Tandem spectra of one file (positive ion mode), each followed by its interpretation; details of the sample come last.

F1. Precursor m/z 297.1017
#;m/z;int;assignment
1;122.0709;637;C6H8N3+
2;188.1176;20;
3;205.1441;28;C11H17N4+
4;269.1060;118;C11H17N4O2S+
5;279.1381;23;
6;297.1008;1000;C12H17N4O3S+ (precursor)
ID: Ion formula C12H17N4O3S+; adduct and structure open. Class: Diazines. RT = 0.6 min

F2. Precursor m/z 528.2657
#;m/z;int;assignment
1;85.0279;78;C4H5O2+
2;99.0436;434;C5H7O2+
3;111.0434;104;C6H7O2+
4;118.0854;95;C5H12NO2+
5;127.0382;56;C6H7O3+
6;142.0859;66;C7H12NO2+
7;159.0650;228;C7H11O4+
8;160.0964;82;C7H14NO3+
9;173.0797;158;C8H13O4+
10;174.1124;175;C8H16NO3+
11;178.1066;62;C7H16NO4+
12;192.1224;1000;C8H18NO4+
13;338.1812;166;
14;528.2584;77;C22H42NO13+ (precursor)
ID: C22H42NO13+; most likely C22H41NO13 as [M+H]+. No structure assigned. Class: Organooxygen compounds. RT = 0.9 min

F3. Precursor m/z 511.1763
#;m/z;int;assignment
1;131.0336;296;C5H7O4+
2;165.0128;317;
3;165.0906;286;
4;199.0599;391;
5;215.0650;440;
6;217.0693;584;
7;231.0849;296;
8;233.0753;414;
9;243.0851;326;
10;261.0958;521;
11;269.0996;289;
12;287.1115;1000;
13;493.1661;542;C19H20F3N10O3+
14;511.1765;351;C19H22F3N10O4+ (precursor)
ID: C19H22F3N10O4+ fits the precursor and fragments; [M+H]+ of C19H21F3N10O4. Structure not assigned. RT = 1.3 min

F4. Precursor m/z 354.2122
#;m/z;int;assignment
1;116.0701;430;C5H10NO2+
2;160.0963;414;C7H14NO3+
3;176.1277;67;C8H18NO3+
4;204.1224;1000;C9H18NO4+
5;220.1539;101;C10H22NO4+
6;248.1486;619;C11H22NO5+
7;292.1745;108;C13H26NO6+
8;308.2066;44;
9;326.2163;221;C14H32NO7+
10;336.2006;355;C15H30NO7+
ID: C15H32NO8+; most likely C15H31NO8 as [M+H]+. No structure assigned. RT = 2.8 min

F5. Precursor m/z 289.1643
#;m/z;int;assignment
1;83.0850;43;C6H11+
2;99.0435;43;C5H7O2+
3;111.0799;52;C7H11O+
4;139.0748;30;
5;157.0853;51;C8H13O3+
6;175.0960;52;C8H15O4+
7;183.1010;411;C10H15O3+
8;201.1115;1000;C10H17O4+
9;202.1147;39;
10;245.1375;281;C12H21O5+
11;289.1636;467;C14H25O6+ (precursor)
ID: C14H25O6+; most likely C14H24O6 as [M+H]+. No structure assigned. RT = 4.6 min.
Structure candidates for C14H24O6 [M+H]+, most likely first: O=C1CCCCCCC(=O)OCCOCCOCCO1 (in silico) 0.16; other 0.84

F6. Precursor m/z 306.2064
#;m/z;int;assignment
1;270.1859;10;
2;288.1648;16;
3;288.1950;316;C18H26NO2+
4;306.2067;1000;C18H28NO3+ (precursor)
ID: C18H28NO3+; most likely C18H27NO3 as [M+H]+. No structure assigned. RT = 4.8 min.
Structure candidates for C18H27NO3 [M+H]+, most likely first: Preubetain E, CN1C(CCCCCC(=O)O)CC(O)C1Cc1ccccc1 0.10; CCCCCC(O)C=CCNC(Cc1ccccc1)C(=O)O 0.03; CC(CCC(=O)O)C1CCC2C3CCC(=O)NC3=CCC12C 0.03; other 0.84

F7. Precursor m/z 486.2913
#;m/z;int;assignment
1;89.0591;85;C4H9O2+
2;133.0852;91;C6H13O3+
3;143.0700;36;
4;169.0855;92;C9H13O3+
5;187.0959;1000;C9H15O4+
6;231.1224;268;C11H19O5+
7;275.1483;240;
8;319.1738;64;
9;363.2006;30;
10;451.2501;35;
ID: C21H44NO11+; most likely C21H40O11 as [M+NH4]+. No structure assigned. RT = 4.8 min.
Structure candidates for C21H40O11 [M+NH4]+, most likely first: O=C(O)CCCCCC(=O)OCCOCCOCCOCCOCCOCCOCCO (in silico) 0.16; other 0.84

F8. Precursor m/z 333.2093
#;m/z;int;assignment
1;81.0695;16;C6H9+
2;83.0852;21;C6H11+
3;95.0851;31;C7H11+
4;97.1008;33;C7H13+
5;109.1008;27;C8H13+
6;119.0158;21;C4H7O2S+
7;119.0852;24;C9H11+
8;123.1166;17;C9H15+
9;131.0158;16;C5H7O2S+
10;165.0907;37;C10H13O2+
11;189.1634;52;C14H21+
12;249.1845;27;C16H25O2+
13;315.1977;17;C17H31O3S+
14;333.2089;1000;C17H33O4S+ (precursor)
ID: Level 4: C17H32O4S | [M+H]+. RT = 5.0 min

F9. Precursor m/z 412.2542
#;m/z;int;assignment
1;201.1116;1000;C10H17O4+
2;245.1373;138;
3;289.1640;94;
4;331.1544;58;
5;333.1898;34;
6;349.1615;38;
7;352.2838;38;
8;377.2171;88;
ID: C18H38NO9+; most likely C18H34O9 as [M+NH4]+. No structure assigned. RT = 5.1 min.
Structure candidates for C18H34O9 [M+NH4]+, most likely first: O=C(O)CCCCCCC(=O)OCCOCCOCCOCCOCCO (in silico) 0.20; other 0.80

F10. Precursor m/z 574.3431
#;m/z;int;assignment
1;89.0592;186;C4H9O2+
2;133.0854;196;C6H13O3+
3;143.0697;39;
4;166.1221;106;C10H16NO+
5;169.0853;133;C9H13O3+
6;177.1115;43;C8H17O4+
7;187.0959;1000;C9H15O4+
8;201.1115;264;C10H17O4+
9;231.1220;273;C11H19O5+
10;245.1380;66;C12H21O5+
11;275.1483;262;C13H23O6+
12;289.1638;54;C14H25O6+
13;319.1745;86;
ID: C25H52NO13+; most likely C25H48O13 as [M+NH4]+. No structure assigned. RT = 5.1 min.
Structure candidates for C25H48O13 [M+NH4]+, most likely first: O=C(CCCCCC(=O)OCCOCCOCCOCCOCCO)OCCOCCOCCOCCO (in silico) 0.12; O=C(O)CCCCCC(=O)OCCOCCOCCOCCOCCOCCOCCOCCOCCO (in silico) 0.05; other 0.83

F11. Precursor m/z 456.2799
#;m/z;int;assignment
1;89.0593;40;
2;133.0857;49;C6H13O3+
3;201.1113;1000;C10H17O4+
4;245.1376;180;C12H21O5+
5;289.1632;164;
6;333.1868;61;
7;421.2436;35;
8;438.2659;83;
9;456.2763;315;C20H42NO10+ (precursor)
ID: C20H42NO10+; most likely C20H38O10 as [M+NH4]+. No structure assigned. RT = 5.2 min.
Structure candidates for C20H38O10 [M+NH4]+, most likely first: O=C(O)CCCCCCC(=O)OCCOCCOCCOCCOCCOCCO (in silico) 0.18; other 0.82

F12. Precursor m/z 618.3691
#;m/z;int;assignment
1;89.0591;236;C4H9O2+
2;133.0852;299;C6H13O3+
3;143.0702;38;
4;169.0852;145;C9H13O3+
5;177.1124;41;
6;187.0957;1000;C9H15O4+
7;201.1112;370;C10H17O4+
8;215.1279;65;C11H19O4+
9;231.1214;269;C11H19O5+
10;245.1371;109;C12H21O5+
11;275.1476;254;C13H23O6+
12;289.1637;102;C14H25O6+
13;319.1746;100;C15H27O7+
14;333.1898;38;
ID: C27H56NO14+; most likely C27H52O14 as [M+NH4]+. No structure assigned. RT = 5.2 min

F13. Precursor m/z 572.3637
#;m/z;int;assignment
1;89.0592;98;C4H9O2+
2;133.0854;119;C6H13O3+
3;201.1115;1000;C10H17O4+
4;202.1149;102;
5;245.1376;293;C12H21O5+
6;246.1410;38;
7;289.1637;249;C14H25O6+
8;290.1668;34;
9;333.1895;94;
ID: C26H54NO12+; most likely C26H50O12 as [M+NH4]+. No structure assigned. RT = 5.4 min

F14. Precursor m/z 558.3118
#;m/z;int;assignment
1;103.0383;67;C4H7O3+
2;133.0854;32;
3;201.1113;1000;C10H17O4+
4;245.1374;148;C12H21O5+
5;289.1633;101;C14H25O6+
6;333.1894;49;C16H29O7+
ID: C24H48NO13+; most likely C24H44O13 as [M+NH4]+. No structure assigned. Class: Carboxylic acids and derivatives. RT = 5.5 min.
Structure candidates for C24H44O13 [M+NH4]+, most likely first: O=C(O)CCCCCCC(=O)OCCOCCOCCOCCOCCOCCOCCOCC(=O)O (in silico) 0.14; other 0.86

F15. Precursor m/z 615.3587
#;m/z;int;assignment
1;86.0958;70;
2;89.0590;172;C4H9O2+
3;133.0851;182;C6H13O3+
4;185.1286;146;
5;199.1804;76;
6;201.1111;145;C10H17O4+
7;215.1270;1000;C11H19O4+
8;259.1536;236;C13H23O5+
9;298.2115;118;
10;303.1776;114;
11;347.2059;67;C17H31O7+
12;517.4338;169;
13;553.2355;81;
14;597.2293;106;
ID: Ion formula C28H55O14+; adduct and structure open. This ion alone may not settle the call. RT = 5.7 min

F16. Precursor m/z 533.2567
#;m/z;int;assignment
1;319.1364;7;
2;363.1618;38;C14H28NaO9+
3;364.1648;5;
4;475.2498;25;C21H40NaO10+
5;515.2448;7;C23H40NaO11+
6;516.3312;9;
7;533.2549;1000;C23H42NaO12+ (precursor)
ID: C23H42NaO12+; most likely C23H42O12 as [M+Na]+. No structure assigned. RT = 5.9 min

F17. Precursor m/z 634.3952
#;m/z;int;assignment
1;172.0598;120;C7H10NO4+
2;190.0704;62;C7H12NO5+
3;548.3193;87;C30H46NO8+
4;598.3715;111;C35H52NO7+
5;616.3818;1000;C35H54NO8+
ID: C35H56NO9+; most likely C35H55NO9 as [M+H]+. No structure assigned. RT = 6.2 min

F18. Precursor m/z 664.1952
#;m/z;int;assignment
1;136.0750;30;
2;510.1012;31;
3;525.1307;220;
4;527.1093;240;
5;528.1179;449;
6;529.1256;170;
7;545.1204;1000;
8;573.1503;61;
9;646.1835;395;C27H31F3N3O12+
ID: Best formula C27H32F3N3O13 as [M+H]+; not identified further. RT = 6.2 min

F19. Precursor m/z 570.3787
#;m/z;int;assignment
1;111.0784;26;
2;119.0850;22;C9H11+
3;128.1064;28;C7H14NO+
4;159.1163;40;C12H15+
5;173.1319;22;C13H17+
6;452.3142;51;C29H42NO3+
7;453.3168;18;
8;470.3248;311;C29H44NO4+
9;471.3280;102;
10;508.3770;25;C33H50NO3+
11;534.3565;18;C34H48NO4+
12;552.3665;131;C34H50NO5+
13;553.3703;47;
14;570.3770;1000;C34H52NO6+ (precursor)
ID: Ion formula C34H52NO6+; adduct and structure open. RT = 6.4 min

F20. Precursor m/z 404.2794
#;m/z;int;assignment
1;65.0122;9;
2;136.1115;122;C9H14N+
3;154.0827;9;
4;154.1222;29;C9H16NO+
5;176.1433;10;C12H18N+
6;219.1372;17;C14H19O2+
7;304.2249;34;C19H30NO2+
8;350.1782;13;
9;358.1999;16;
10;368.2242;16;
11;386.1978;44;
12;386.2351;16;
13;386.2683;156;C24H36NO3+
14;404.2785;1000;C24H38NO4+ (precursor)
ID: Ion formula C24H38NO4+; adduct and structure open. RT = 6.7 min

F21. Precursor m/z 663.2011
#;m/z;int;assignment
1;196.1330;17;
2;473.1496;19;
3;517.1406;160;C22H24F3N2O9+
4;518.1454;67;
5;544.1649;14;
6;545.1701;17;C27H27F2N2O8+
7;587.1910;19;
8;590.1688;53;
9;591.1756;23;
10;603.1735;14;
11;604.1811;15;C26H32F2NO13+
12;613.1631;21;C27H28F3N2O11+
13;645.1882;50;C28H32F3N2O12+
14;663.1979;1000;C28H34F3N2O13+ (precursor)
ID: Best formula C28H33F3N2O13 as [M+H]+; not identified further. RT = 6.9 min

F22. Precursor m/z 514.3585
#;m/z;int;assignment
1;59.0489;148;C3H7O+
2;103.0749;110;C5H11O2+
3;117.0904;86;C6H13O2+
4;131.0699;1000;C6H11O3+
5;175.1329;35;
6;224.1645;38;
7;264.1590;61;C15H22NO3+
8;375.1517;34;
ID: C24H52NO10+; most likely C24H48O10 as [M+NH4]+. No structure assigned. RT = 7.2 min.
Structure candidates for C24H48O10 [M+NH4]+, most likely first: CC(O)COC(C)COC(C)COC(C)COC(C)COC(C)COC(C)COC(C)C(=O)O (in silico) 0.16; CC(O)COC(C)COC(C)COC(C)C(=O)OC(C)COC(C)COC(C)COC(C)CO 0.08; CC(O)COC(C)COC(C)COC(C)COC(C)COC(C)COC(C)COCCC(=O)O 0.04; other 0.72

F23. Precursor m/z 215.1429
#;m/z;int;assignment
1;119.0851;17;C9H11+
2;137.0229;44;
3;145.1010;33;C11H13+
4;157.1006;21;C12H13+
5;159.0799;40;C11H11O+
6;159.1163;21;C12H15+
7;169.1003;21;C13H13+
8;173.0957;39;C12H13O+
9;173.1320;24;C13H17+
10;182.1081;15;C14H14+•
11;187.1116;27;C13H15O+
12;187.1477;36;C14H19+
13;197.1320;84;C15H17+
14;215.1425;1000;C15H19O+ (precursor)
ID: Ion formula C15H19O+; adduct and structure open. RT = 7.3 min

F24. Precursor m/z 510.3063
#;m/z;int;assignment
1;121.0645;193;C8H9O+
2;135.0802;92;C9H11O+
3;153.0906;121;C9H13O2+
4;159.1164;110;C12H15+
5;181.0855;94;C10H13O3+
6;187.1115;91;C13H15O+
7;205.1217;148;C13H17O2+
8;231.1379;87;C15H19O2+
9;420.2519;115;C27H34NO3+
10;438.2624;209;C27H36NO4+
11;456.2731;392;C27H38NO5+
12;474.2838;746;C27H40NO6+
13;492.2938;1000;C27H42NO7+
14;510.3069;496;C27H44NO8+ (precursor)
ID: Ion formula C27H44NO8+; adduct and structure open. RT = 7.7 min

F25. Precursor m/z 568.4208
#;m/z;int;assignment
1;156.1010;185;C8H14NO2+
2;209.1530;46;C13H21O2+
3;240.1598;47;
4;267.1959;52;
5;284.2193;55;
6;294.2063;81;
7;312.2155;328;C17H30NO4+
8;323.9387;29;
9;490.3900;48;
10;514.3877;120;C32H52NO4+
11;524.2080;49;
12;532.3987;481;C32H54NO5+
13;550.4088;725;C32H56NO6+
14;568.4155;1000;C32H58NO7+ (precursor)
ID: Ion formula probably C32H58NO7+. RT = 8.0 min

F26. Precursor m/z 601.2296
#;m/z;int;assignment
1;161.0947;34;
2;257.1743;67;
3;258.1774;56;
4;495.2333;42;
5;513.2441;86;
6;521.2153;160;
7;539.2294;72;
8;557.2368;1000;C31H33N4O6+
9;583.2094;47;
10;601.2247;54;C32H33N4O8+ (precursor)
ID: C32H33N4O8+; most likely C32H32N4O8 as [M+H]+. No structure assigned. Class: Tetrapyrroles and derivatives. RT = 8.2 min

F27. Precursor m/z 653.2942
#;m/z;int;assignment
1;421.1969;41;C24H30NaO5+
2;531.2699;1000;C31H40NaO6+
3;549.2804;753;C31H42NaO7+
4;635.2799;79;C34H44NaO10+
ID: C34H46NaO11+; most likely C34H46O11 as [M+Na]+. No structure assigned. RT = 8.5 min

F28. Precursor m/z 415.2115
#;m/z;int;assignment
1;89.0592;374;
2;109.1009;55;C8H13+
3;119.0851;1000;C9H11+
4;121.1011;54;C9H13+
5;123.1166;58;C9H15+
6;133.0855;316;
7;135.1169;56;C10H15+
8;145.1013;76;C11H13+
9;147.1174;55;
10;173.1330;57;
11;177.1129;60;
12;369.2417;60;
13;397.1996;59;C24H29O5+
14;397.2372;113;
ID: Ion formula C24H31O6+; adduct and structure open. RT = 8.6 min

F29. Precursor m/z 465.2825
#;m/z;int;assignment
1;303.1916;12;C17H28NaO3+
2;321.1663;68;C16H26NaO5+
3;321.2025;104;C17H30NaO4+
4;339.1771;13;C16H28NaO6+
5;358.2279;17;
6;359.2264;15;
7;361.1973;12;C19H30NaO5+
8;377.2659;14;
9;385.2921;24;
10;447.2704;293;C24H40NaO6+
11;465.2820;1000;C24H42NaO7+ (precursor)
ID: C24H42NaO7+; most likely C24H42O7 as [M+Na]+. No structure assigned. RT = 8.6 min

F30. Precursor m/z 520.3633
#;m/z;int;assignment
1;118.0494;42;C4H8NO3+
2;184.0727;1000;
3;236.1487;264;C10H22NO5+
4;502.3524;64;
5;520.3654;162;C30H50NO6+ (precursor)
ID: Level 3: LDGTS 20:5 | C30H49NO6 | [M+H]+. RT = 8.9 min

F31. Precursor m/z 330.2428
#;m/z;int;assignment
1;112.0752;324;C6H10NO+
2;123.0437;188;C7H7O2+
3;123.1161;137;C9H15+
4;133.1006;86;C10H13+
5;140.0701;680;C7H10NO2+
6;173.1318;95;C13H17+
7;175.1475;625;C13H19+
8;189.1630;104;C14H21+
9;206.1170;314;C12H16NO2+
10;217.1579;342;C15H21O+
11;257.1898;110;C18H25O+
12;285.2202;251;C20H29O+
13;313.2153;299;C21H29O2+
14;330.2423;1000;C21H32NO2+ (precursor)
ID: Ion formula C21H32NO2+; adduct and structure open. RT = 9.1 min

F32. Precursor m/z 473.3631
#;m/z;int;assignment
1;95.0851;150;C7H11+
2;97.1008;158;C7H13+
3;107.0853;121;C8H11+
4;109.1007;209;C8H13+
5;121.1008;154;C9H13+
6;123.1165;158;C9H15+
7;133.1005;136;C10H13+
8;135.1171;128;C10H15+
9;221.1180;125;
10;259.1688;161;C17H23O2+
11;277.1790;1000;C17H25O3+
12;315.1942;122;C20H27O3+
13;437.3496;151;
14;455.3586;348;
ID: Ion formula C30H49O4+; adduct and structure open. RT = 9.3 min

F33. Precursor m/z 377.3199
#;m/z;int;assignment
1;69.0695;352;C5H9+
2;81.0695;67;C6H9+
3;83.0852;145;C6H11+
4;125.1321;121;C9H17+
5;157.1009;66;C12H13+
6;183.1164;96;C14H15+
7;199.1478;72;C15H19+
8;211.1478;69;C16H19+
9;251.1790;280;C19H23+
10;252.1869;163;C19H24+•
11;253.1947;174;C19H25+
12;293.2259;222;C22H29+
13;307.2416;76;C23H31+
14;377.3195;1000;C28H41+ (precursor)
ID: Ion formula C28H41+; adduct and structure open. Class: Steroids and steroid derivatives. RT = 10.6 min

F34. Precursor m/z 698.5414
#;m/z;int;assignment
1;89.0593;142;C4H9O2+
2;95.0847;36;
3;119.0854;46;C9H11+
4;133.0856;112;C6H13O3+
5;251.2468;31;
6;256.9835;32;
7;273.0983;31;
8;283.2620;35;
9;311.2932;1000;C20H39O2+
10;432.3553;32;
11;623.2867;33;
ID: C36H76NO11+; most likely C36H72O11 as [M+NH4]+. No structure assigned. Class: Fatty Acyls. RT = 11.2 min.
Structure candidates for C36H72O11 [M+NH4]+, most likely first: CCCCCCCCCCCCCCCCCC(=O)OCCOCCOCCOCCOCCOCCOCCOCCOCCO 0.49; other 0.51

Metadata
Source given for the study: environmental samples
MS platform: LTQ Orbitrap Elite
Sample metadata: site: Border Field; extract: PPL solid-phase extraction; latitude and longitude as deposited: 32.54 N, 117.13 W; method: LC-MS/MS positive mode, LTQ Orbitrap Elite; material: seawater or river water; setting: surf zone
Study: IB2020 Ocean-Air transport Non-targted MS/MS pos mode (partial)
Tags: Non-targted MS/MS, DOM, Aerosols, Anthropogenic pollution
